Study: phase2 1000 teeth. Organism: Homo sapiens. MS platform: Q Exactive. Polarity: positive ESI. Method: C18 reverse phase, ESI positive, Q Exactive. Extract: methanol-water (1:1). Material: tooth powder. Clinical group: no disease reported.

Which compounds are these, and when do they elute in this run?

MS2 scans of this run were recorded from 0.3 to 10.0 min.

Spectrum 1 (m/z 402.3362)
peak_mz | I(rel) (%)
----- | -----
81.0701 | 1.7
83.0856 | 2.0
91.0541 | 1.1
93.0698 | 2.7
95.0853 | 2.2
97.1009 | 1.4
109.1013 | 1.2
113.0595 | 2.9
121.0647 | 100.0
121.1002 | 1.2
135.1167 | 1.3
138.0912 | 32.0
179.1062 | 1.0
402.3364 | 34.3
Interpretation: Ion C26H44NO2+, likely [M+H]+ of C26H43NO2; structure open. Estimated probability 0.94. Eluted at 6.5 min.
Fragment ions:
- 121.0647 = C8H9O+
- 138.0912 = C8H12NO+
- 402.3364 = precursor

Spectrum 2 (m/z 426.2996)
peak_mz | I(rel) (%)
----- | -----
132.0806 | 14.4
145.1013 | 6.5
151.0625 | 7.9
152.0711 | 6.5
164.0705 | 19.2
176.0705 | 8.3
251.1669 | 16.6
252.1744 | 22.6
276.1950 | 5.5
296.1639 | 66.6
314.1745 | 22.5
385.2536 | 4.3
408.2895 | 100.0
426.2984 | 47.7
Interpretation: Ion C27H40NO3+, likely [M+H]+ of C27H39NO3; structure open. Estimated probability 0.89. Eluted at 6.8 min.
Fragment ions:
- 132.0806 = C9H10N+
- 145.1013 = C11H13+
- 152.0711 = C8H10NO2+
- 164.0705 = C9H10NO2+
- 176.0705 = C10H10NO2+
- 251.1669 = C18H21N+•
- 252.1744 = C18H22N+
- 276.1950 = C17H26NO2+
- 296.1639 = C19H22NO2+
- 314.1745 = C19H24NO3+
- 408.2895 = C27H38NO2+ (H2O lost)
- 426.2984 = precursor

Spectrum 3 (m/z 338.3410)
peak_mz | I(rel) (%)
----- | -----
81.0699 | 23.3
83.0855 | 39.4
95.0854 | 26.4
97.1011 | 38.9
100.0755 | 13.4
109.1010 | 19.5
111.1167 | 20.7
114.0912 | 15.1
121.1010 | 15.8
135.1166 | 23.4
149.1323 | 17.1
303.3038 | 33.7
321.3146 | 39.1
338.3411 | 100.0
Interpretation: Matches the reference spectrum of FA 22:1 amide: C22H43NO, ion [M+H]+. The chain is known only by its carbons and double bonds. Eluted at 7.3 min.
Fragment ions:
- 81.0699 = C6H9+
- 83.0855 = C6H11+
- 95.0854 = C7H11+
- 97.1011 = C7H13+
- 100.0755 = C5H10NO+
- 109.1010 = C8H13+
- 111.1167 = C8H15+
- 114.0912 = C6H12NO+
- 121.1010 = C9H13+
- 135.1166 = C10H15+
- 149.1323 = C11H17+
- 303.3038 = C22H39+ (H2O + NH3 lost)
- 321.3146 = C22H41O+ (NH3 lost)
- 338.3411 = precursor

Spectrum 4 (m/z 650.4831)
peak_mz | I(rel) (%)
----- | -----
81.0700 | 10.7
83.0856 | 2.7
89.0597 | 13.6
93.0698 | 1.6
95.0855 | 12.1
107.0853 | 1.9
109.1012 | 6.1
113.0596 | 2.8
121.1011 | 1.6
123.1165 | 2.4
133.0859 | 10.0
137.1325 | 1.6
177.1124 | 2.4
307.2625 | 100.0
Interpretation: Ion C34H68NO10+, likely [M+NH4]+ of C34H64O10; structure open. Estimated probability 0.94. Eluted at 6.4 min.
Fragment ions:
- 81.0700 = C6H9+
- 95.0855 = C7H11+
- 109.1012 = C8H13+
- 307.2625 = C20H35O2+
Candidates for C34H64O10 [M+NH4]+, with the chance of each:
- CCCCCC=CCC=CCCCCCCCC(=O)OCCOCCOCCOCCOCCOCCOCCOCCO (in silico) 0.19
- something else 0.81

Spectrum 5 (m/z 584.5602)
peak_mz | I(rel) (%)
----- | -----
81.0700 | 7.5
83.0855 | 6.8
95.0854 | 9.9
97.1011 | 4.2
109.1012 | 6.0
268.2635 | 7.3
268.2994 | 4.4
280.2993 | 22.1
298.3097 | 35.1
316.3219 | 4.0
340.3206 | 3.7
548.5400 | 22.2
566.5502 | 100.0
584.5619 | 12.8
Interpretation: Ion C36H74NO4+, likely [M+H]+ of C36H73NO4; structure open. Estimated probability 0.99. Eluted at 8.6 min.
Fragment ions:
- 81.0700 = C6H9+
- 83.0855 = C6H11+
- 95.0854 = C7H11+
- 97.1011 = C7H13+
- 109.1012 = C8H13+
- 268.2635 = C17H34NO+
- 268.2994 = C18H38N+
- 280.2993 = C19H38N+
- 298.3097 = C19H40NO+
- 316.3219 = C19H42NO2+
- 548.5400 = C36H70NO2+ (2 H2O lost)
- 566.5502 = C36H72NO3+ (H2O lost)
- 584.5619 = precursor

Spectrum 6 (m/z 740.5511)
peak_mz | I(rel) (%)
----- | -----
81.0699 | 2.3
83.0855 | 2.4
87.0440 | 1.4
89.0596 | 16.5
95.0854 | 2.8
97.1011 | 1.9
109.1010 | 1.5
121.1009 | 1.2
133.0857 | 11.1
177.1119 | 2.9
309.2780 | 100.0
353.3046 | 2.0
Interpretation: Ion C38H78NO12+, likely [M+NH4]+ of C38H74O12; structure open. Estimated probability 1.00. Eluted at 6.7 min.
Fragment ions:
- 89.0596 = C4H9O2+
- 133.0857 = C6H13O3+
- 309.2780 = C20H37O2+
Candidates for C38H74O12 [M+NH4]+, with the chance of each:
- CCCCCCCCC=CCCCCCCCC(=O)OCCOCCOCCOCCOCCOCCOCCOCCOCCOCCO (in silico) 0.22
- something else 0.78

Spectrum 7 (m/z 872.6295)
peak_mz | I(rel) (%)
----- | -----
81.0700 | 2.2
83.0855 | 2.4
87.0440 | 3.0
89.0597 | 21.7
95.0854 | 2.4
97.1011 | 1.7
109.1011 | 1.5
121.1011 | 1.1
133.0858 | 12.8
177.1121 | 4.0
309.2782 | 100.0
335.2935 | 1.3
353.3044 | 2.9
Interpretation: Ion C44H90NO15+, likely [M+NH4]+ of C44H86O15; structure open. Estimated probability 0.93. Eluted at 6.6 min.
Fragment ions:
- 89.0597 = C4H9O2+
- 133.0858 = C6H13O3+
- 177.1121 = C8H17O4+
- 309.2782 = C20H37O2+
Candidates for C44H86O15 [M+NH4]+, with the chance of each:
- CCCCCCCCC=CCCCCCCCC(=O)OCCOCCOCCOCCOCCOCCOCCOCCOCCOCCOCCOCCOCCO (in silico) 0.20
- something else 0.80

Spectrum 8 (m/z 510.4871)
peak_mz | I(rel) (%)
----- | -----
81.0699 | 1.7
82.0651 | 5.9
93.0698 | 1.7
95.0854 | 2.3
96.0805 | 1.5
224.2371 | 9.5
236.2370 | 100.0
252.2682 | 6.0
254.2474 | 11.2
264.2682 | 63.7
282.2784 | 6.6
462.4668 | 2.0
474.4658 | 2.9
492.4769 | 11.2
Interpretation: Cer 32:1;O2, C32H63NO3, [M+H]+; ceramide by its class-specific fragments. Only the total of carbons and double bonds is known. Eluted at 8.0 min.
Fragment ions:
- 82.0651 = C5H8N+
- 224.2371 = C15H30N+
- 236.2370 = C16H30N+
- 252.2682 = C17H34N+
- 254.2474 = C16H32NO+
- 264.2682 = C18H34N+
- 282.2784 = C18H36NO+
- 492.4769 = C32H62NO2+ (H2O lost)

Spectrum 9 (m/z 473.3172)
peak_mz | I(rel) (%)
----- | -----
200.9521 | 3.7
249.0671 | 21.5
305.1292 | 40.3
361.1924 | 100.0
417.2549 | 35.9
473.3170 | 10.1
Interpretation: Ion C29H46O3P+, likely [M+H]+ of C29H45O3P; structure open. Estimated probability 0.92. Eluted at 7.3 min.
Fragment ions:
- 249.0671 = C13H14O3P+
- 305.1292 = C17H22O3P+
- 361.1924 = C21H30O3P+
- 417.2549 = C25H38O3P+ (C4H8 lost)
- 473.3170 = precursor
Candidates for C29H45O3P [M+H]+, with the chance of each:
- CC(C)(C)c1ccc(OP(C)(=O)Oc2ccc(C(C)(C)C)cc2C(C)(C)C)c(C(C)(C)C)c1 0.25
- bis(2,4-ditert-butylphenyl) methyl phosphite, COP(Oc1ccc(C(C)(C)C)cc1C(C)(C)C)Oc1ccc(C(C)(C)C)cc1C(C)(C)C 0.14
- Cc1cc(C(C)(C)C)c(OP(O)Oc2ccc(C(C)(C)C)cc2C(C)(C)C)c(C(C)(C)C)c1 0.11
- something else 0.50

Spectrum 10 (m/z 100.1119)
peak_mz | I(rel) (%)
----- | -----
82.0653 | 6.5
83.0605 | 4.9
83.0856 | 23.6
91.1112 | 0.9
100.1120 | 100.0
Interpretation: Composition C6H14N+; not identified further. Estimated probability 1.00. Eluted at 7.4 min.
Fragment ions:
- 83.0856 = C6H11+ (NH3 lost)
- 100.1120 = precursor

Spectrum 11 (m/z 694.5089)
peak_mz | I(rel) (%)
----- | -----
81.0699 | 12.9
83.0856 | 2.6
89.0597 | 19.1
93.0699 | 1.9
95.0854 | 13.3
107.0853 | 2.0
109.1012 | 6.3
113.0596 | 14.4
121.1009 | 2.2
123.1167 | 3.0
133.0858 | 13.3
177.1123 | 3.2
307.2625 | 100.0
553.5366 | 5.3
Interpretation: Ion C36H72NO11+, likely [M+NH4]+ of C36H68O11; structure open. Estimated probability 0.93. Eluted at 6.3 min.
Fragment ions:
- 81.0699 = C6H9+
- 89.0597 = C4H9O2+
- 95.0854 = C7H11+
- 109.1012 = C8H13+
- 113.0596 = C6H9O2+
- 133.0858 = C6H13O3+
- 307.2625 = C20H35O2+
Candidates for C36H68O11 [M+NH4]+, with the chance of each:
- CCCCCC=CCC=CCCCCCCCC(=O)OCCOCCOCCOCCOCCOCCOCCOCCOCCO (in silico) 0.22
- something else 0.78

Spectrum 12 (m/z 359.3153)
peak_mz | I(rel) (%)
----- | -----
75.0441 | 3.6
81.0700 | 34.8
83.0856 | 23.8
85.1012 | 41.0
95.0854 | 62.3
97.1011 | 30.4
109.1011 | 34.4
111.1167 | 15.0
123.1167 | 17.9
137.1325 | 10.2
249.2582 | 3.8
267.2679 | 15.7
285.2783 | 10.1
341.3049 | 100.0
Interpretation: C21H42O4, [M+H]+: MG 18:0 or an isomer (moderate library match). The spectrum gives chain length, not branching or attachment site. Eluted at 6.8 min.
Fragment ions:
- 75.0441 = C3H7O2+
- 81.0700 = C6H9+
- 83.0856 = C6H11+
- 85.1012 = C6H13+
- 95.0854 = C7H11+
- 97.1011 = C7H13+
- 109.1011 = C8H13+
- 111.1167 = C8H15+
- 123.1167 = C9H15+
- 137.1325 = C10H17+
- 249.2582 = C18H33+
- 267.2679 = C18H35O+ (C3H8O3 lost)
- 285.2783 = C18H37O2+ (C3H6O2 lost)
- 341.3049 = C21H41O3+ (H2O lost)

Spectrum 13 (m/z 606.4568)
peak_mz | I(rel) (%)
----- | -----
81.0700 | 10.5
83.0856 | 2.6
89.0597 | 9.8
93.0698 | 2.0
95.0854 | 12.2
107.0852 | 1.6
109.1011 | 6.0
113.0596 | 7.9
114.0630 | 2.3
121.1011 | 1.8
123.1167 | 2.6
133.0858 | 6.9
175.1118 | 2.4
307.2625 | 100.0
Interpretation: Ion C32H64NO9+, likely [M+NH4]+ of C32H60O9; structure open. Estimated probability 0.90. Eluted at 6.4 min.
Fragment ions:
- 81.0700 = C6H9+
- 95.0854 = C7H11+
- 109.1011 = C8H13+
- 113.0596 = C6H9O2+
- 307.2625 = C20H35O2+
Candidates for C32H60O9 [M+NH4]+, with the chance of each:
- CCCCCC=CCC=CCCCCCCCC(=O)OCCOCCOCCOCCOCCOCCOCCO (in silico) 0.18
- something else 0.82

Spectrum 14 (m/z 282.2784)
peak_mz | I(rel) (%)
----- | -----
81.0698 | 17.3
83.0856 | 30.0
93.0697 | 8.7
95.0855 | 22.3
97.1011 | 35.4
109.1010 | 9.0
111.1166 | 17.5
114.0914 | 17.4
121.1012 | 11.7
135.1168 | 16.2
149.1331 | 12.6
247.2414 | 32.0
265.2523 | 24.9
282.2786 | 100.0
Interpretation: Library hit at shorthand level: FA 18:1 amide | C18H35NO | [M+H]+. Eluted at 6.3 min.
Fragment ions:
- 81.0698 = C6H9+
- 83.0856 = C6H11+
- 93.0697 = C7H9+
- 95.0855 = C7H11+
- 97.1011 = C7H13+
- 109.1010 = C8H13+
- 111.1166 = C8H15+
- 114.0914 = C6H12NO+
- 121.1012 = C9H13+
- 135.1168 = C10H15+
- 149.1331 = C11H17+
- 247.2414 = C18H31+ (H2O + NH3 lost)
- 265.2523 = C18H33O+ (NH3 lost)
- 282.2786 = precursor

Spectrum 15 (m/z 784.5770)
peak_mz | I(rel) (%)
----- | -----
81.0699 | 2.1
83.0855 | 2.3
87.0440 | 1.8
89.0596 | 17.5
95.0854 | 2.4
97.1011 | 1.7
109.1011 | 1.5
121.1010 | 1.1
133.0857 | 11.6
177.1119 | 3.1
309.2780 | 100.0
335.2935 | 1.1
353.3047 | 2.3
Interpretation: Ion C40H82NO13+, likely [M+NH4]+ of C40H78O13; structure open. Estimated probability 0.98. Eluted at 6.7 min.
Fragment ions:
- 89.0596 = C4H9O2+
- 133.0857 = C6H13O3+
- 309.2780 = C20H37O2+
Candidates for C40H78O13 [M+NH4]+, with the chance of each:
- CCCCCCCCC=CCCCCCCCC(=O)OCCOCCOCCOCCOCCOCCOCCOCCOCCOCCOCCO (in silico) 0.20
- something else 0.80

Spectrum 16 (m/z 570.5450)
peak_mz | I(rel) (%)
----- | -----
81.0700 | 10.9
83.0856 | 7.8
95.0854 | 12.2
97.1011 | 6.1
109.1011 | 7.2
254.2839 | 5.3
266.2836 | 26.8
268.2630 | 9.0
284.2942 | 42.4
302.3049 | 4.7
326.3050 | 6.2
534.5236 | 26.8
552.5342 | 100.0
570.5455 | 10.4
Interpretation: Ion C35H72NO4+, likely [M+H]+ of C35H71NO4; structure open. Estimated probability 0.99. Eluted at 8.3 min.
Fragment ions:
- 81.0700 = C6H9+
- 83.0856 = C6H11+
- 95.0854 = C7H11+
- 97.1011 = C7H13+
- 109.1011 = C8H13+
- 254.2839 = C17H36N+
- 266.2836 = C18H36N+
- 268.2630 = C17H34NO+
- 284.2942 = C18H38NO+
- 302.3049 = C18H40NO2+
- 326.3050 = C20H40NO2+
- 534.5236 = C35H68NO2+ (2 H2O lost)
- 552.5342 = C35H70NO3+ (H2O lost)
- 570.5455 = precursor

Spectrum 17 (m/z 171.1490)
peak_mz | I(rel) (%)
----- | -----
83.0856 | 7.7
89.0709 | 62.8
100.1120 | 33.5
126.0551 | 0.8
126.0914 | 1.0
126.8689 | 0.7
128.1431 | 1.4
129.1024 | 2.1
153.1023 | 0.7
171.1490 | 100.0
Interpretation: Ion C9H19N2O+, likely [M+H]+ of C9H18N2O; structure open. Estimated probability 0.98. Eluted at 7.0 min.
Fragment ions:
- 83.0856 = C6H11+ (C3H8N2O lost)
- 89.0709 = C3H9N2O+ (C6H10 lost)
- 100.1120 = C6H14N+ (C3H5NO lost)
- 171.1490 = precursor
Candidates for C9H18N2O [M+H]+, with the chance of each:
- 1-Cyclohexyl-3-ethylurea, CCNC(=O)NC1CCCCC1 0.24
- 2-amino-N-cyclohexylpropanamide, CC(N)C(=O)NC1CCCCC1 0.07
- something else 0.69

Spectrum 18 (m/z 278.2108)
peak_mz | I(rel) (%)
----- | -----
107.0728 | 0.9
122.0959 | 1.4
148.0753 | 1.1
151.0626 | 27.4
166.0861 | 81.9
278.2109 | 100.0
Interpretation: [M+H]+ of C17H27NO2: 2-Ethylhexyl 4-(dimethylamino)benzoate, CCCCC(CC)COC(=O)c1ccc(N(C)C)cc1. Estimated probability 0.93. Eluted at 6.4 min.
Fragment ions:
- 151.0626 = C8H9NO2+•
- 166.0861 = C9H12NO2+ from *OC(=O)c1ccc(N(C)C)cc1
- 278.2109 = precursor
Candidates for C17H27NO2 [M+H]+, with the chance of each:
- 2-Ethylhexyl 4-(dimethylamino)benzoate, CCCCC(CC)COC(=O)c1ccc(N(C)C)cc1 0.93
- something else 0.07

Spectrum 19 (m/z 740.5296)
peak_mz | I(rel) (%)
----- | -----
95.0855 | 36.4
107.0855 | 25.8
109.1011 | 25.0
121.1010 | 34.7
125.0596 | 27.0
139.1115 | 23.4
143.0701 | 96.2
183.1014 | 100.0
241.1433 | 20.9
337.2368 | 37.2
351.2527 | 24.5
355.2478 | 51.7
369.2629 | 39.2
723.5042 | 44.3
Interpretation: Ion C41H74NO10+, likely [M+NH4]+ of C41H70O10; structure open. Estimated probability 0.99. Eluted at 7.9 min.
Fragment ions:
- 95.0855 = C7H11+
- 107.0855 = C8H11+
- 109.1011 = C8H13+
- 121.1010 = C9H13+
- 125.0596 = C7H9O2+
- 139.1115 = C9H15O+
- 143.0701 = C7H11O3+
- 183.1014 = C10H15O3+
- 241.1433 = C13H21O4+
- 337.2368 = C20H33O4+
- 351.2527 = C21H35O4+
- 355.2478 = C20H35O5+
- 369.2629 = C21H37O5+
- 723.5042 = C41H71O10+ (NH3 lost)

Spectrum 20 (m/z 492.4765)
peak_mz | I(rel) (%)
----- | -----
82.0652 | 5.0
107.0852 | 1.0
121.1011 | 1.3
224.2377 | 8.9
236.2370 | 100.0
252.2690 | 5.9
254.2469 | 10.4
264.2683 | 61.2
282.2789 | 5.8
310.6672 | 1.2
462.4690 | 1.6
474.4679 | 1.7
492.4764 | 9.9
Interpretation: Lipid: Cer 32:1;O2 (C32H63NO3, [M+H-H2O]+). Only the total of carbons and double bonds is known. Eluted at 8.0 min.
Fragment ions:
- 82.0652 = C5H8N+
- 224.2377 = C15H30N+
- 236.2370 = C16H30N+
- 252.2690 = C17H34N+
- 254.2469 = C16H32NO+
- 264.2683 = C18H34N+
- 282.2789 = C18H36NO+
- 492.4764 = precursor

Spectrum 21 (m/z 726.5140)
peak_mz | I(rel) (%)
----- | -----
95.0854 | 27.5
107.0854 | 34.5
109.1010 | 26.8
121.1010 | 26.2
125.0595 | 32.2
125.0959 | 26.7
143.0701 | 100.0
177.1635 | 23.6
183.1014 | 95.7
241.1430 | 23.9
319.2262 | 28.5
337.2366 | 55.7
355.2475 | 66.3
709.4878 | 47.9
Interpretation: Composition C40H72NO10+; not identified further. Estimated probability 0.98. Eluted at 7.5 min.
Fragment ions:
- 95.0854 = C7H11+
- 107.0854 = C8H11+
- 109.1010 = C8H13+
- 121.1010 = C9H13+
- 125.0595 = C7H9O2+
- 125.0959 = C8H13O+
- 143.0701 = C7H11O3+
- 177.1635 = C13H21+
- 183.1014 = C10H15O3+
- 241.1430 = C13H21O4+
- 319.2262 = C20H31O3+
- 337.2366 = C20H33O4+
- 355.2475 = C20H35O5+
- 709.4878 = C40H69O10+ (NH3 lost)

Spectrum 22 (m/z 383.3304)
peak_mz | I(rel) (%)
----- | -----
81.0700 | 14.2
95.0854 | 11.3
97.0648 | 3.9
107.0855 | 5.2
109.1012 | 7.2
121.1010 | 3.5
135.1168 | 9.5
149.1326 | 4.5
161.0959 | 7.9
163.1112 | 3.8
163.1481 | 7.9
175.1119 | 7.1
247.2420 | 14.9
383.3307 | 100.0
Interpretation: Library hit: Cholest-4,6-Dien-3-One; C27H42O; [M+H]+; CC(C)CCCC(C)C1CCC2C3C=CC4=CC(=O)CCC4(C)C3CCC12C. Alternative with the same formula: CC(C)CCCC(C)C1CCC2C3=CC=C4CC(=O)CCC4(C)C3CCC21C. Eluted at 7.9 min.
Fragment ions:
- 81.0700 = C6H9+
- 95.0854 = C7H11+
- 97.0648 = C6H9O+
- 107.0855 = C8H11+
- 109.1012 = C8H13+
- 121.1010 = C9H13+
- 135.1168 = C10H15+
- 149.1326 = C11H17+
- 161.0959 = C11H13O+
- 163.1112 = C11H15O+
- 163.1481 = C12H19+
- 175.1119 = C12H15O+
- 247.2420 = C18H31+
- 383.3307 = precursor

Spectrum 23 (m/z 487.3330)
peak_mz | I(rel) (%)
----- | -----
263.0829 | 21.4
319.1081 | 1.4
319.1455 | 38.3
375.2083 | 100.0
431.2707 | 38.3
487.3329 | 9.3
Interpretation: Ion C30H48O3P+, likely [M+H]+ of C30H47O3P; structure open. Estimated probability 0.98. Eluted at 7.5 min.
Fragment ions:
- 263.0829 = C14H16O3P+
- 319.1455 = C18H24O3P+
- 375.2083 = C22H32O3P+
- 431.2707 = C26H40O3P+ (C4H8 lost)
- 487.3329 = precursor
Candidates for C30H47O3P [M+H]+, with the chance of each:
- CCP(=O)(Oc1ccc(C(C)(C)C)cc1C(C)(C)C)Oc1ccc(C(C)(C)C)cc1C(C)(C)C (in silico) 0.08
- bis(2,4-ditert-butyl-6-methylphenyl) hydrogen phosphite, Cc1cc(C(C)(C)C)cc(C(C)(C)C)c1OP(O)Oc1c(C)cc(C(C)(C)C)cc1C(C)(C)C 0.06
- bis(2,4-ditert-butylphenyl) ethyl phosphite, CCOP(Oc1ccc(C(C)(C)C)cc1C(C)(C)C)Oc1ccc(C(C)(C)C)cc1C(C)(C)C 0.04
- bis(2,6-ditert-butyl-4-methylphenyl) hydrogen phosphite, Cc1cc(C(C)(C)C)c(OP(O)Oc2c(C(C)(C)C)cc(C)cc2C(C)(C)C)c(C(C)(C)C)c1 0.04
- something else 0.78
